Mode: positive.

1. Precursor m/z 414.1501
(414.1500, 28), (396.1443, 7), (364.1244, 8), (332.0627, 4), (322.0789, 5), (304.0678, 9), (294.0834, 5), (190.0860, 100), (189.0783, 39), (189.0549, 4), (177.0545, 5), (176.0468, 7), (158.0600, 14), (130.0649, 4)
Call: Unknown. Elutes at 201 s.

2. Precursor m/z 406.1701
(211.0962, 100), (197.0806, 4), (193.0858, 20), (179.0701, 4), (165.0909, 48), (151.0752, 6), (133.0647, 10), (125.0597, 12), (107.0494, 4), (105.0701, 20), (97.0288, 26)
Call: Ion C17H28NO10+, likely [M+NH4]+ of C17H24O10; structure open. Likely class: Prenol lipids. Elutes at 202 s.
Peak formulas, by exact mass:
211.0962 C11H15O4+ loss of C6H13NO6
197.0806 C10H13O4+
193.0858 C11H13O3+
165.0909 C10H13O2+
151.0752 C9H11O2+
133.0647 C9H9O+
125.0597 C7H9O2+
107.0494 C7H7O+
105.0701 C8H9+
97.0288 C5H5O2+

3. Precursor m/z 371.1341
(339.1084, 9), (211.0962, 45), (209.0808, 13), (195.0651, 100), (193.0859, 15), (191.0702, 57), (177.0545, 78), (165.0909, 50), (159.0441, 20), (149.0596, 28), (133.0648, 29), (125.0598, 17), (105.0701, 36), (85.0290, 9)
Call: Composition C17H23O9+; not identified further. Elutes at 203 s.
Peak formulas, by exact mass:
339.1084 C16H19O8+ loss of CH4O
211.0962 C11H15O4+ loss of C6H8O5
209.0808 C11H13O4+ loss of C6H10O5
195.0651 C10H11O4+ loss of C7H12O5
193.0859 C11H13O3+ loss of C6H10O6
191.0702 C11H11O3+ loss of C6H12O6
177.0545 C10H9O3+ loss of C7H14O6
165.0909 C10H13O2+
159.0441 C10H7O2+
149.0596 C9H9O2+
133.0648 C9H9O+
125.0598 C7H9O2+
105.0701 C8H9+
85.0290 C4H5O2+
Structure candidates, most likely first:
Verbenalin, COC(=O)C1=COC(OC2OC(CO)C(O)C(O)C2O)C2C(C)CC(=O)C12 as [M+H-H2O]+: 0.17
COC(=O)C1=COC(OC2OC3COC(C3O)C2O)C2C(C)C(=O)CC12 as [M+H]+: 0.04
something else: 0.79

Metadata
Species: Stachytarpheta cayennensis
Instrument: Q Exactive
Sample: method: C18 reverse phase, positive mode, Q Exactive; extract: methanol-water (4:1); latitude and longitude as deposited: 21.59 N, 157.96 W; material: plant
Study: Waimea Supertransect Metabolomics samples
